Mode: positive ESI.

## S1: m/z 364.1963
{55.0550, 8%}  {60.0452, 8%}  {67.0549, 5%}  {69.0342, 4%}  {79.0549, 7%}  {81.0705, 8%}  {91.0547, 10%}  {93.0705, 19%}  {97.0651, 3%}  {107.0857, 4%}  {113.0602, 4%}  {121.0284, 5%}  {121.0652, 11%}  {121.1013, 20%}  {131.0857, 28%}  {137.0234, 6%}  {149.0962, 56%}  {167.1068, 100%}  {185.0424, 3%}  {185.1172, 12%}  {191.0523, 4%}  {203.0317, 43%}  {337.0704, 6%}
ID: Ion C16H30NO8+, likely [M+NH4]+ of C16H26O8; structure open. CE 27.5.
Peak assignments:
55.0550 C4H7+
67.0549 C5H7+
79.0549 C6H7+
81.0705 C6H9+
91.0547 C7H7+
93.0705 C7H9+
113.0602 C6H9O2+
121.0284 C7H5O2+
121.0652 C8H9O+
121.1013 C9H13+
131.0857 C10H11+
137.0234 C7H5O3+
149.0962 C10H13O+
167.1068 C10H15O2+ (C6H15NO6 lost)
185.1172 C10H17O3+ (C6H13NO5 lost)

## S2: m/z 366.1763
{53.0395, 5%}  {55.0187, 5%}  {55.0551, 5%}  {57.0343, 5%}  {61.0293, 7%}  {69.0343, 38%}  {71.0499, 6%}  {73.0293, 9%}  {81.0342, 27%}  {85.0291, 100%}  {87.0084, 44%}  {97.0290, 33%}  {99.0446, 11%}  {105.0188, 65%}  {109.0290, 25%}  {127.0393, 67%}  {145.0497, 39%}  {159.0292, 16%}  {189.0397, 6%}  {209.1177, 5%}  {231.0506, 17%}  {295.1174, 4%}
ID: Ion C15H28NO9+, likely [M+NH4]+ of C15H24O9; structure open. CE 27.5.
Possible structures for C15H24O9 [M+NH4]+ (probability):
CCC=CCCOC1OC(COC(=O)CC(=O)O)C(O)C(O)C1O 43%
not listed 57%
Peak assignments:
53.0395 C4H5+
55.0187 C3H3O+
55.0551 C4H7+
57.0343 C3H5O+
61.0293 C2H5O2+
69.0343 C4H5O+
71.0499 C4H7O+
73.0293 C3H5O2+
81.0342 C5H5O+
85.0291 C4H5O2+
87.0084 C3H3O3+
97.0290 C5H5O2+
99.0446 C5H7O2+
105.0188 C3H5O4+
109.0290 C6H5O2+
127.0393 C6H7O3+
145.0497 C6H9O4+
159.0292 C6H7O5+
189.0397 C7H9O6+ (C8H19NO3 lost)
209.1177 C12H17O3+ (C3H11NO6 lost)

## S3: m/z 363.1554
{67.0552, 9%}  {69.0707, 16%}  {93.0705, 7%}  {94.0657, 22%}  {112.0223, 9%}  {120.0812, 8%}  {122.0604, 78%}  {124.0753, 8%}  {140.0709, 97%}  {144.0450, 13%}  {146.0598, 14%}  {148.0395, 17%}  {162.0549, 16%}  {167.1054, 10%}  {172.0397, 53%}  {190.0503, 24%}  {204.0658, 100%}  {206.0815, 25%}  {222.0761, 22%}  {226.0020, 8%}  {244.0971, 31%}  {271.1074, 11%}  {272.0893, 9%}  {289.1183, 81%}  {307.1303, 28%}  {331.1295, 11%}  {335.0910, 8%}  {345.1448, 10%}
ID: The ion is C18H23N2O6+. CE 27.5.
Peak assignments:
67.0552 C5H7+
69.0707 C5H9+
93.0705 C7H9+
94.0657 C6H8N+
120.0812 C8H10N+
122.0604 C7H8NO+
124.0753 C7H10NO+
140.0709 C7H10NO2+
144.0450 C9H6NO+
146.0598 C9H8NO+
148.0395 C8H6NO2+
162.0549 C9H8NO2+
172.0397 C10H6NO2+ (C8H17NO4 lost)
190.0503 C10H8NO3+ (C8H15NO3 lost)
204.0658 C11H10NO3+ (C7H13NO3 lost)
206.0815 C11H12NO3+ (C7H11NO3 lost)
222.0761 C11H12NO4+ (C7H11NO2 lost)
244.0971 C14H14NO3+ (C4H9NO3 lost)
271.1074 C15H15N2O3+ (C3H8O3 lost)
289.1183 C15H17N2O4+ (C3H6O2 lost)
307.1303 C15H19N2O5+ (C3H4O lost)
331.1295 C17H19N2O5+ (CH4O lost)
345.1448 C18H21N2O5+ (H2O lost)

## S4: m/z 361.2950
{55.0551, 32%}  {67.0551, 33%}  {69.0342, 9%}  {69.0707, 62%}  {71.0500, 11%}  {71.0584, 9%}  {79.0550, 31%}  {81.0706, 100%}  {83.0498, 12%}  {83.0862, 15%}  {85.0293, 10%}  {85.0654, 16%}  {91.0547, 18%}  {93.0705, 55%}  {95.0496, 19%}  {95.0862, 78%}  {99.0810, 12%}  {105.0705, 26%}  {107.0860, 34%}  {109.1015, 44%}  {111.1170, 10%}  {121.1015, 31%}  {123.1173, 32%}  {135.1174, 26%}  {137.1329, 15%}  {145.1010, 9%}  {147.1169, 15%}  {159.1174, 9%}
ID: Ion C20H41O5+, likely [M+H]+ of C20H40O5; structure open. Likely class: Prenol lipids. CE 27.5.
Peak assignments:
55.0551 C4H7+
67.0551 C5H7+
69.0342 C4H5O+
69.0707 C5H9+
71.0500 C4H7O+
79.0550 C6H7+
81.0706 C6H9+
83.0498 C5H7O+
83.0862 C6H11+
85.0293 C4H5O2+
85.0654 C5H9O+
91.0547 C7H7+
93.0705 C7H9+
95.0496 C6H7O+
95.0862 C7H11+
99.0810 C6H11O+
105.0705 C8H9+
107.0860 C8H11+
109.1015 C8H13+
111.1170 C8H15+
121.1015 C9H13+
123.1173 C9H15+
135.1174 C10H15+
137.1329 C10H17+
145.1010 C11H13+
147.1169 C11H15+
159.1174 C12H15+

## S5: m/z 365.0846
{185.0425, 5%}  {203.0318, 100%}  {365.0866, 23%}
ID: Ion C15H18NaO9+, likely [M+Na]+ of C15H18O9; structure open. Likely class: Organooxygen compounds. CE 27.5.
Peak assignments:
185.0425 C6H10NaO5+ (C9H8O4 lost)
203.0318 C9H8NaO4+ (C6H10O5 lost)
365.0866 C15H18NaO9+ (precursor)

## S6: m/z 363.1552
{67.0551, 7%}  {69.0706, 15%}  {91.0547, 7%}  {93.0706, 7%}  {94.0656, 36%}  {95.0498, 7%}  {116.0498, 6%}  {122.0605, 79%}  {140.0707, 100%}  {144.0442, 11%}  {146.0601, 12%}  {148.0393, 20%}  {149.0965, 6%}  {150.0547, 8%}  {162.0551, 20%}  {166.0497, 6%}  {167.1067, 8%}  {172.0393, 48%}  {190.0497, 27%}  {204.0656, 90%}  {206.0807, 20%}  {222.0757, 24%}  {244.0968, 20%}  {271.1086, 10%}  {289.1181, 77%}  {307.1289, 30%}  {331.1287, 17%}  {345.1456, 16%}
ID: The ion is C18H23N2O6+. CE 27.5.
Peak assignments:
67.0551 C5H7+
69.0706 C5H9+
91.0547 C7H7+
93.0706 C7H9+
94.0656 C6H8N+
95.0498 C6H7O+
116.0498 C8H6N+
122.0605 C7H8NO+
140.0707 C7H10NO2+
144.0442 C9H6NO+
146.0601 C9H8NO+
148.0393 C8H6NO2+
149.0965 C10H13O+
150.0547 C8H8NO2+
162.0551 C9H8NO2+
166.0497 C8H8NO3+ (C10H15NO3 lost)
167.1067 C10H15O2+ (C8H8N2O4 lost)
172.0393 C10H6NO2+ (C8H17NO4 lost)
190.0497 C10H8NO3+ (C8H15NO3 lost)
204.0656 C11H10NO3+ (C7H13NO3 lost)
206.0807 C11H12NO3+ (C7H11NO3 lost)
222.0757 C11H12NO4+ (C7H11NO2 lost)
244.0968 C14H14NO3+ (C4H9NO3 lost)
271.1086 C15H15N2O3+ (C3H8O3 lost)
289.1181 C15H17N2O4+ (C3H6O2 lost)
307.1289 C15H19N2O5+ (C3H4O lost)
331.1287 C17H19N2O5+ (CH4O lost)
345.1456 C18H21N2O5+ (H2O lost)

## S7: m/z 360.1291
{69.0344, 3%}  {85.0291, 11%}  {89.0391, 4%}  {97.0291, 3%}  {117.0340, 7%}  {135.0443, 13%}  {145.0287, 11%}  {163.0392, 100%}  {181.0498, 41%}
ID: The ion is C15H22NO9+. Likely class: Organooxygen compounds. CE 27.5.
Peak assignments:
85.0291 C4H5O2+
117.0340 C8H5O+
135.0443 C8H7O2+
145.0287 C9H5O2+
163.0392 C9H7O3+ (C6H15NO6 lost)
181.0498 C9H9O4+ (C6H13NO5 lost)

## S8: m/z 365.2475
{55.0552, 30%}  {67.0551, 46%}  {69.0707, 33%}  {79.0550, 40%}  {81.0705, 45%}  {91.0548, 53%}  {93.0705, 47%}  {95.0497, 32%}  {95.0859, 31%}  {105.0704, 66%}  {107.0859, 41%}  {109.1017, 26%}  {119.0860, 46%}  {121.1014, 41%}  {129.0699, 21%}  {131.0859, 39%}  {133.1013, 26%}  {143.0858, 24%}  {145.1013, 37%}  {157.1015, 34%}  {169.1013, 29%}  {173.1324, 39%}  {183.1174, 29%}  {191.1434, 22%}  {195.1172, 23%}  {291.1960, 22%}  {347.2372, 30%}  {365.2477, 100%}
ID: The ion is C25H33O2+. CE 27.5.
Peak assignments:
55.0552 C4H7+
67.0551 C5H7+
69.0707 C5H9+
79.0550 C6H7+
81.0705 C6H9+
91.0548 C7H7+
93.0705 C7H9+
95.0497 C6H7O+
95.0859 C7H11+
105.0704 C8H9+
107.0859 C8H11+
109.1017 C8H13+
119.0860 C9H11+
121.1014 C9H13+
129.0699 C10H9+
131.0859 C10H11+
133.1013 C10H13+
143.0858 C11H11+
145.1013 C11H13+
157.1015 C12H13+
169.1013 C13H13+ (C12H20O2 lost)
173.1324 C13H17+ (C12H16O2 lost)
183.1174 C14H15+ (C11H18O2 lost)
191.1434 C13H19O+ (C12H14O lost)
195.1172 C15H15+ (C10H18O2 lost)
347.2372 C25H31O+ (H2O lost)
365.2477 C25H33O2+ (precursor)

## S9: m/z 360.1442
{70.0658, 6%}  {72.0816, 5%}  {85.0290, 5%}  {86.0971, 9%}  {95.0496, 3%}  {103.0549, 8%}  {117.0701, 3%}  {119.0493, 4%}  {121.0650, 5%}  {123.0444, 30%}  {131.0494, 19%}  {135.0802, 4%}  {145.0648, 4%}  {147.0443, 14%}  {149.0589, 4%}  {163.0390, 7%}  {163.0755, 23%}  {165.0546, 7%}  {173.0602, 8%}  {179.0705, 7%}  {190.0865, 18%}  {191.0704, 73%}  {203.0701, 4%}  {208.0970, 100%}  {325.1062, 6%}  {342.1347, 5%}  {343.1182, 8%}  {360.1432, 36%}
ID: Ion C19H22NO6+, likely [M+H]+ of C19H21NO6; structure open. Likely class: Flavonoids. CE 27.5.
Possible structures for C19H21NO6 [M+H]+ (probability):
Oc1ccc(C2Oc3cc(O)c(C4CCCN4)c(O)c3CC2O)cc1O (in silico) 12%
Oc1ccc(C2Oc3c(c(O)cc(O)c3C3CCCN3)CC2O)cc1O (in silico) 3%
not listed 85%
Peak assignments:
70.0658 C4H8N+
72.0816 C4H10N+
85.0290 C4H5O2+
86.0971 C5H12N+
103.0549 C8H7+
119.0493 C8H7O+
121.0650 C8H9O+
123.0444 C7H7O2+
131.0494 C9H7O+
145.0648 C10H9O+
147.0443 C9H7O2+
163.0390 C9H7O3+ (C10H15NO3 lost)
163.0755 C10H11O2+ (C9H11NO4 lost)
165.0546 C9H9O3+ (C10H13NO3 lost)
173.0602 C11H9O2+ (C8H13NO4 lost)
179.0705 C10H11O3+ (C9H11NO3 lost)
190.0865 C11H12NO2+ (C8H10O4 lost)
191.0704 C11H11O3+ (C8H11NO3 lost)
208.0970 C11H14NO3+ (C8H8O3 lost)
342.1347 C19H20NO5+ (H2O lost)
343.1182 C19H19O6+ (NH3 lost)
360.1432 C19H22NO6+ (precursor)

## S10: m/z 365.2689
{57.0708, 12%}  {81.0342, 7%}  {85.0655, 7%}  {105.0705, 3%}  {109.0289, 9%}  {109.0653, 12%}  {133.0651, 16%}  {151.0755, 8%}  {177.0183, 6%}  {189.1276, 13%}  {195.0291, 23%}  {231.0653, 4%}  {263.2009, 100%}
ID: The ion is C22H37O4+. CE 27.5.
Peak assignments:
57.0708 C4H9+
81.0342 C5H5O+
85.0655 C5H9O+
109.0289 C6H5O2+
109.0653 C7H9O+
133.0651 C9H9O+
151.0755 C9H11O2+
189.1276 C13H17O+ (C9H20O3 lost)
263.2009 C17H27O2+ (C5H10O2 lost)

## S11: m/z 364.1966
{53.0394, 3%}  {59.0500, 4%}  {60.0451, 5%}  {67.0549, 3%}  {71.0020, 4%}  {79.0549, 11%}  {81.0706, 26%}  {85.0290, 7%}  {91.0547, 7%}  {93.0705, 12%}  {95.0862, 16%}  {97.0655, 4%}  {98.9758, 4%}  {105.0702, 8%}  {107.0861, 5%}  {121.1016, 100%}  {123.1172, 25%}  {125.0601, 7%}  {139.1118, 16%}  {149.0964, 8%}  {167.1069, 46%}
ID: Ion C16H30NO8+, likely [M+NH4]+ of C16H26O8; structure open. CE 27.5.
Peak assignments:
79.0549 C6H7+
81.0706 C6H9+
85.0290 C4H5O2+
91.0547 C7H7+
93.0705 C7H9+
95.0862 C7H11+
105.0702 C8H9+
107.0861 C8H11+
121.1016 C9H13+
123.1172 C9H15+
125.0601 C7H9O2+
139.1118 C9H15O+
149.0964 C10H13O+
167.1069 C10H15O2+ (C6H15NO6 lost)

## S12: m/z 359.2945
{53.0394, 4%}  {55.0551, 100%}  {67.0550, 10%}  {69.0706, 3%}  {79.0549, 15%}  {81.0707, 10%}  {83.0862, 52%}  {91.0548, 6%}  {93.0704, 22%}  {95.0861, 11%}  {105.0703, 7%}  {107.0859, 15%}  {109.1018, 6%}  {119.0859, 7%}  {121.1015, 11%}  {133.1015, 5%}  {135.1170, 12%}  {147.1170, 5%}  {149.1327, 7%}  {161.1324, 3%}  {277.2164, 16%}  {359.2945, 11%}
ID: The ion is C24H39O2+. CE 27.5.
Peak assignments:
53.0394 C4H5+
55.0551 C4H7+
67.0550 C5H7+
79.0549 C6H7+
81.0707 C6H9+
83.0862 C6H11+
91.0548 C7H7+
93.0704 C7H9+
95.0861 C7H11+
105.0703 C8H9+
107.0859 C8H11+
109.1018 C8H13+
119.0859 C9H11+
121.1015 C9H13+
133.1015 C10H13+
135.1170 C10H15+
147.1170 C11H15+
149.1327 C11H17+
277.2164 C18H29O2+ (C6H10 lost)
359.2945 C24H39O2+ (precursor)

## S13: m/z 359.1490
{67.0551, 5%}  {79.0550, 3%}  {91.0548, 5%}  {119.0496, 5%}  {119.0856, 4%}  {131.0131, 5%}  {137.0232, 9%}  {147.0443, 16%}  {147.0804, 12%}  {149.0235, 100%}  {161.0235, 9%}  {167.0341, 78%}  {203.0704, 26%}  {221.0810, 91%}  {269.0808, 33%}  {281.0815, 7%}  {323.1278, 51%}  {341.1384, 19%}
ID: Ion C20H23O6+, likely [M+H]+ of C20H22O6; structure open. CE 27.5.
Possible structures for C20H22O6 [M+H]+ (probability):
CC(C)(O)C(O)Cc1c(O)ccc(C(=O)C=Cc2ccc(O)cc2)c1O 44%
Brosimacutin A, CC(C)(O)C(O)Cc1c(O)ccc2c1OC(c1ccc(O)cc1)CC2=O 26%
CC(C)(O)C(O)Cc1cc(C(=O)C=Cc2ccc(O)cc2)c(O)cc1O 6%
not listed 24%
Peak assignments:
67.0551 C5H7+
91.0548 C7H7+
119.0496 C8H7O+
137.0232 C7H5O3+
147.0443 C9H7O2+
147.0804 C10H11O+
149.0235 C8H5O3+
161.0235 C9H5O3+ (C11H18O3 lost)
167.0341 C8H7O4+ (C12H16O2 lost)
203.0704 C12H11O3+ (C8H12O3 lost)
221.0810 C12H13O4+ (C8H10O2 lost)
269.0808 C16H13O4+ (C4H10O2 lost)
281.0815 C17H13O4+ (C3H10O2 lost)
323.1278 C20H19O4+ (2 H2O lost)
341.1384 C20H21O5+ (H2O lost)

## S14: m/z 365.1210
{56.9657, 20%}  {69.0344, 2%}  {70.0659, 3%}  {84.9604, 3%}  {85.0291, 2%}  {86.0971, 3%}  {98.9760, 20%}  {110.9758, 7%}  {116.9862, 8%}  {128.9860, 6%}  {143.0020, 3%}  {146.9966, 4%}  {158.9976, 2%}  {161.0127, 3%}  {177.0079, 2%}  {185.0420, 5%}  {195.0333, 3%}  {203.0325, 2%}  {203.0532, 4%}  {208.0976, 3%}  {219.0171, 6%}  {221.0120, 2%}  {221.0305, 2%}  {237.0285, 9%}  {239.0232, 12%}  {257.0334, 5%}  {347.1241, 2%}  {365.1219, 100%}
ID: Unknown. CE 27.5.

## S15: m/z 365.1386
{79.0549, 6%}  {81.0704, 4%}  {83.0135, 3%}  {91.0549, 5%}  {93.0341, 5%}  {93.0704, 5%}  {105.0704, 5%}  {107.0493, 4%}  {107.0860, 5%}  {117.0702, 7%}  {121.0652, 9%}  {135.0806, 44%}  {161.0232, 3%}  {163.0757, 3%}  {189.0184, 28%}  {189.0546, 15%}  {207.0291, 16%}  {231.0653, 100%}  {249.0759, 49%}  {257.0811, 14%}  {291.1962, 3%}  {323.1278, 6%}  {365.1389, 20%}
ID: The ion is C22H21O5+. CE 27.5.
Peak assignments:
79.0549 C6H7+
81.0704 C6H9+
91.0549 C7H7+
93.0341 C6H5O+
93.0704 C7H9+
105.0704 C8H9+
107.0860 C8H11+
117.0702 C9H9+
121.0652 C8H9O+
135.0806 C9H11O+
189.0546 C11H9O3+ (C11H12O2 lost)
207.0291 C10H7O5+ (C12H14 lost)
231.0653 C13H11O4+ (C9H10O lost)
249.0759 C13H13O5+ (C9H8 lost)
257.0811 C15H13O4+ (C7H8O lost)
323.1278 C20H19O4+ (C2H2O lost)
365.1389 C22H21O5+ (precursor)

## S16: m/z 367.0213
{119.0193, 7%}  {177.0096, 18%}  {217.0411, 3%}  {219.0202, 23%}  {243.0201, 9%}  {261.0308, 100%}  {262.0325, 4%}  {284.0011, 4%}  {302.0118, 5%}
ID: Unassigned. CE 27.5.

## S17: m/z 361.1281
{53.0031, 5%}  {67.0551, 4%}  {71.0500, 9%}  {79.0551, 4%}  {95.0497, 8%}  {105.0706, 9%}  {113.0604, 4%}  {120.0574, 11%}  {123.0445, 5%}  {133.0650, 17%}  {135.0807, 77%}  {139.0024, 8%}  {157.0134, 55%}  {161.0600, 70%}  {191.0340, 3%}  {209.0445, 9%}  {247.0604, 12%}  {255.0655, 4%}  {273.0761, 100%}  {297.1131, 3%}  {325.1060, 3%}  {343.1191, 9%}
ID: Ion C19H21O7+, likely [M+H]+ of C19H20O7; structure open. CE 27.5.
Peak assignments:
53.0031 C3HO+
67.0551 C5H7+
71.0500 C4H7O+
79.0551 C6H7+
95.0497 C6H7O+
105.0706 C8H9+
120.0574 C8H8O+•
123.0445 C7H7O2+
133.0650 C9H9O+
135.0807 C9H11O+
157.0134 C6H5O5+
161.0600 C10H9O2+
209.0445 C10H9O5+ (C9H12O2 lost)
247.0604 C13H11O5+ (C6H10O2 lost)
255.0655 C15H11O4+ (C4H10O3 lost)
273.0761 C15H13O5+ (C4H8O2 lost)
343.1191 C19H19O6+ (H2O lost)

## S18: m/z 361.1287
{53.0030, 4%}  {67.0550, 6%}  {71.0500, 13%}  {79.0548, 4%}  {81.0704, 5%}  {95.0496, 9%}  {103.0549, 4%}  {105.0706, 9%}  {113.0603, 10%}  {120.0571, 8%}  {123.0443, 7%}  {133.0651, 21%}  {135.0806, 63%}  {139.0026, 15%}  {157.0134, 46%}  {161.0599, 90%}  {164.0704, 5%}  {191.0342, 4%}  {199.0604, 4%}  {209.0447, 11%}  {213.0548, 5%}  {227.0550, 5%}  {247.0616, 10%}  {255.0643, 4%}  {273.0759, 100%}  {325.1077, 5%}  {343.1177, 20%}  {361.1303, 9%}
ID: Ion C19H21O7+, likely [M+H]+ of C19H20O7; structure open. CE 27.5.
Peak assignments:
53.0030 C3HO+
67.0550 C5H7+
71.0500 C4H7O+
81.0704 C6H9+
95.0496 C6H7O+
105.0706 C8H9+
113.0603 C6H9O2+
123.0443 C7H7O2+
133.0651 C9H9O+
135.0806 C9H11O+
157.0134 C6H5O5+
161.0599 C10H9O2+
191.0342 C10H7O4+ (C9H14O3 lost)
199.0604 C9H11O5+ (C10H10O2 lost)
209.0447 C10H9O5+ (C9H12O2 lost)
213.0548 C13H9O3+ (C6H12O4 lost)
227.0550 C10H11O6+ (C9H10O lost)
273.0759 C15H13O5+ (C4H8O2 lost)
325.1077 C19H17O5+ (2 H2O lost)
343.1177 C19H19O6+ (H2O lost)
361.1303 C19H21O7+ (precursor)

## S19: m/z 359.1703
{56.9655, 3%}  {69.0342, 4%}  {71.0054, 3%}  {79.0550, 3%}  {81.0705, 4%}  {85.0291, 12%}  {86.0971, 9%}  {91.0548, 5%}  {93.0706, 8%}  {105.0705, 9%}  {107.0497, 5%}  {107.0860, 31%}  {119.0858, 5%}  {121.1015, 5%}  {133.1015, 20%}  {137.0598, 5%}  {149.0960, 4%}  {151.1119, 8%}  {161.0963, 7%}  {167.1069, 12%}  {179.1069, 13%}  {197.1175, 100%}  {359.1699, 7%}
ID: Ion C17H27O8+, likely [M+H]+ of C17H26O8; structure open. CE 27.5.
Peak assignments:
69.0342 C4H5O+
81.0705 C6H9+
85.0291 C4H5O2+
91.0548 C7H7+
93.0706 C7H9+
105.0705 C8H9+
107.0497 C7H7O+
107.0860 C8H11+
119.0858 C9H11+
121.1015 C9H13+
133.1015 C10H13+
137.0598 C8H9O2+
149.0960 C10H13O+
151.1119 C10H15O+
161.0963 C11H13O+ (C6H14O7 lost)
167.1069 C10H15O2+ (C7H12O6 lost)
179.1069 C11H15O2+ (C6H12O6 lost)
197.1175 C11H17O3+ (C6H10O5 lost)
359.1699 C17H27O8+ (precursor)

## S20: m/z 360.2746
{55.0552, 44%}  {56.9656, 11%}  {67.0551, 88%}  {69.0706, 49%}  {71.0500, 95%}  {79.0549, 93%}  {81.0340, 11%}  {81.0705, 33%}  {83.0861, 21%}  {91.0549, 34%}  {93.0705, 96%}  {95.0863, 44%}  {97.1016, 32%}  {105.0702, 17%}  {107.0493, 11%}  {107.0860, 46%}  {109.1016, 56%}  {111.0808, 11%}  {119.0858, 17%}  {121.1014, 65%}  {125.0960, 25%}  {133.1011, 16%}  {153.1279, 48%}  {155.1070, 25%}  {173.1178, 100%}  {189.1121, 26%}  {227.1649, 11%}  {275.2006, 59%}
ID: Ion C19H38NO5+, likely [M+NH4]+ of C19H34O5; structure open. Likely class: Fatty Acyls. CE 27.5.
Peak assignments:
55.0552 C4H7+
67.0551 C5H7+
69.0706 C5H9+
71.0500 C4H7O+
79.0549 C6H7+
81.0340 C5H5O+
81.0705 C6H9+
83.0861 C6H11+
91.0549 C7H7+
93.0705 C7H9+
95.0863 C7H11+
97.1016 C7H13+
105.0702 C8H9+
107.0493 C7H7O+
107.0860 C8H11+
109.1016 C8H13+
111.0808 C7H11O+
119.0858 C9H11+
121.1014 C9H13+
125.0960 C8H13O+
133.1011 C10H13+
153.1279 C10H17O+
155.1070 C9H15O2+
173.1178 C9H17O3+ (C10H21NO2 lost)
189.1121 C9H17O4+ (C10H21NO lost)
227.1649 C13H23O3+ (C6H15NO2 lost)
275.2006 C18H27O2+ (CH11NO3 lost)

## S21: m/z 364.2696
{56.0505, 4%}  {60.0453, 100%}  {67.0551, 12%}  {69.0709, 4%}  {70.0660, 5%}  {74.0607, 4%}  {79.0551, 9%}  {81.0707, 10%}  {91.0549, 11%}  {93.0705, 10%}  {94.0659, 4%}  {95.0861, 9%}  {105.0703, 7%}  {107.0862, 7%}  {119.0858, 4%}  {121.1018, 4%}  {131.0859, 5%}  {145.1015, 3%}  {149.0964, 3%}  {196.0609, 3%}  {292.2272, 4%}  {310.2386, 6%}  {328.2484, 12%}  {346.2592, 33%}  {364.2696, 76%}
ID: Ion C18H38NO6+, likely [M+H]+ of C18H37NO6; structure open. Likely class: Pyrrolidines. CE 27.5.
Peak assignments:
60.0453 C2H6NO+
67.0551 C5H7+
70.0660 C4H8N+
79.0551 C6H7+
81.0707 C6H9+
91.0549 C7H7+
93.0705 C7H9+
95.0861 C7H11+
105.0703 C8H9+
107.0862 C8H11+
119.0858 C9H11+
121.1018 C9H13+
131.0859 C10H11+
310.2386 C18H32NO3+ (3 H2O lost)
328.2484 C18H34NO4+ (2 H2O lost)
346.2592 C18H36NO5+ (H2O lost)
364.2696 C18H38NO6+ (precursor)

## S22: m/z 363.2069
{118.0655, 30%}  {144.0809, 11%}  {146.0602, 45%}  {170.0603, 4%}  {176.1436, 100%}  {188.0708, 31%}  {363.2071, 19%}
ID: Best ion formula, uncertain: C23H27N2O2+. CE 27.5.
Peak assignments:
118.0655 C8H8N+
144.0809 C10H10N+
146.0602 C9H8NO+
170.0603 C11H8NO+ (C12H19NO lost)
176.1436 C12H18N+ (C11H9NO2 lost)
188.0708 C11H10NO2+ (C12H17N lost)
363.2071 C23H27N2O2+ (precursor)

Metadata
Species named by the depositors: Rhynchosia volubilis
Instrument: Q Exactive
Dataset: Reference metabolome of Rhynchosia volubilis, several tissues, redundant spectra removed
